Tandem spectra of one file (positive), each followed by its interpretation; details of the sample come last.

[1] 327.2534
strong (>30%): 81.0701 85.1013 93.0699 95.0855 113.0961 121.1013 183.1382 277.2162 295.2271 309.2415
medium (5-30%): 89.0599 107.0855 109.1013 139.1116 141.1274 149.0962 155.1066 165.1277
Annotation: Likely formula C19H34O4 ([M+H]+, ion C19H35O4+). Class: Fatty Acyls. Observed at 9.6 min.
Peak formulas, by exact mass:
  309.2415: C19H33O3+
  295.2271: C18H31O3+
  277.2162: C18H29O2+
  183.1382: C11H19O2+
  165.1277: C11H17O+
  155.1066: C9H15O2+
  149.0962: C10H13O+
  141.1274: C9H17O+
  139.1116: C9H15O+
  121.1013: C9H13+
  113.0961: C7H13O+
  109.1013: C8H13+
  107.0855: C8H11+
  95.0855: C7H11+
  93.0699: C7H9+
  85.1013: C6H13+
  81.0701: C6H9+

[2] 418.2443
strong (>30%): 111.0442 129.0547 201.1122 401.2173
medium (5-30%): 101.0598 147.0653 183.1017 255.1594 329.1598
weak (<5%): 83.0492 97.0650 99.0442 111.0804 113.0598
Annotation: Ion formula C20H36NO8+; adduct and structure open. Observed at 9.6 min.
Peak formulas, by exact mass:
  401.2173: C20H33O8+
  329.1598: C16H25O7+
  255.1594: C14H23O4+
  201.1122: C10H17O4+
  183.1017: C10H15O3+
  147.0653: C6H11O4+
  129.0547: C6H9O3+
  111.0804: C7H11O+
  111.0442: C6H7O2+
  101.0598: C5H9O2+
  99.0442: C5H7O2+
  97.0650: C6H9O+
  83.0492: C5H7O+

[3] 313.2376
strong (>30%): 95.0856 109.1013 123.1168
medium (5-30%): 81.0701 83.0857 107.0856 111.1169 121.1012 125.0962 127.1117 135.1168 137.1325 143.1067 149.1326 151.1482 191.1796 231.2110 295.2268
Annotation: Ion formula C18H33O4+; adduct and structure open. Observed at 9.7 min.
Peak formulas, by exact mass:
  295.2268: C18H31O3+
  231.2110: C17H27+
  191.1796: C14H23+
  151.1482: C11H19+
  149.1326: C11H17+
  143.1067: C8H15O2+
  137.1325: C10H17+
  135.1168: C10H15+
  127.1117: C8H15O+
  125.0962: C8H13O+
  123.1168: C9H15+
  121.1012: C9H13+
  111.1169: C8H15+
  109.1013: C8H13+
  107.0856: C8H11+
  95.0856: C7H11+
  83.0857: C6H11+
  81.0701: C6H9+

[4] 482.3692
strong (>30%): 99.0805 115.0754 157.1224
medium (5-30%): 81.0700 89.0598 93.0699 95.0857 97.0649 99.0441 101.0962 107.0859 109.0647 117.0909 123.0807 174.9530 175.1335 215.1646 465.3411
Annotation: Likely formula C24H48O8 ([M+NH4]+, ion C24H52NO8+). Observed at 9.7 min.
Peak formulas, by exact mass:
  465.3411: C24H49O8+
  215.1646: C12H23O3+
  175.1335: C9H19O3+
  157.1224: C9H17O2+
  123.0807: C8H11O+
  117.0909: C6H13O2+
  115.0754: C6H11O2+
  109.0647: C7H9O+
  107.0859: C8H11+
  101.0962: C6H13O+
  99.0805: C6H11O+
  99.0441: C5H7O2+
  97.0649: C6H9O+
  95.0857: C7H11+
  93.0699: C7H9+
  89.0598: C4H9O2+
  81.0700: C6H9+

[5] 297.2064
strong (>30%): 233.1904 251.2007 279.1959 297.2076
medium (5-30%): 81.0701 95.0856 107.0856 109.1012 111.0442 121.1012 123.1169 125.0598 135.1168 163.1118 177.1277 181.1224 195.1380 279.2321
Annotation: Ion formula C17H29O4+; adduct and structure open. Observed at 9.8 min.
Peak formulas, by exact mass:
  297.2076: precursor
  279.1959: C17H27O3+
  251.2007: C16H27O2+
  233.1904: C16H25O+
  195.1380: C12H19O2+
  181.1224: C11H17O2+
  177.1277: C12H17O+
  163.1118: C11H15O+
  135.1168: C10H15+
  125.0598: C7H9O2+
  123.1169: C9H15+
  121.1012: C9H13+
  111.0442: C6H7O2+
  109.1012: C8H13+
  107.0856: C8H11+
  95.0856: C7H11+
  81.0701: C6H9+

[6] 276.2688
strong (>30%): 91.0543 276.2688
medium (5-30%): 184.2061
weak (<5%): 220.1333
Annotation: Ion formula C19H34N+; adduct and structure open. Class: Benzene and substituted derivatives. Observed at 9.7 min.
Peak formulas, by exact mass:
  276.2688: precursor
  184.2061: C12H26N+
  91.0543: C7H7+

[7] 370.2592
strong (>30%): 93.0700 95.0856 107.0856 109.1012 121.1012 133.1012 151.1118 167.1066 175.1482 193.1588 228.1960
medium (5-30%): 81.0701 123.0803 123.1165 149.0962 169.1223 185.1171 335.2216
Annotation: Ion formula C20H36NO5+; adduct and structure open. Observed at 9.7 min.
Peak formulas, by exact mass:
  335.2216: C20H31O4+
  228.1960: C13H26NO2+
  193.1588: C13H21O+
  185.1171: C10H17O3+
  175.1482: C13H19+
  169.1223: C10H17O2+
  167.1066: C10H15O2+
  151.1118: C10H15O+
  149.0962: C10H13O+
  133.1012: C10H13+
  123.1165: C9H15+
  123.0803: C8H11O+
  121.1012: C9H13+
  109.1012: C8H13+
  107.0856: C8H11+
  95.0856: C7H11+
  93.0700: C7H9+
  81.0701: C6H9+

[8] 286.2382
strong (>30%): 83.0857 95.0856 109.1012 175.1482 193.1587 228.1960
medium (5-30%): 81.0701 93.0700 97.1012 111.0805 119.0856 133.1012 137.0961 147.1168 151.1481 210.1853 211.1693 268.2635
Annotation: Ion formula C16H32NO3+; adduct and structure open. Observed at 9.6 min.
Peak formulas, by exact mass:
  228.1960: C13H26NO2+
  211.1693: C13H23O2+
  210.1853: C13H24NO+
  193.1587: C13H21O+
  175.1482: C13H19+
  151.1481: C11H19+
  147.1168: C11H15+
  137.0961: C9H13O+
  133.1012: C10H13+
  119.0856: C9H11+
  111.0805: C7H11O+
  109.1012: C8H13+
  97.1012: C7H13+
  95.0856: C7H11+
  93.0700: C7H9+
  83.0857: C6H11+
  81.0701: C6H9+

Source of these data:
MS platform: Q Exactive
Run type: blank
Data set: DOM - Patagonia Fjord
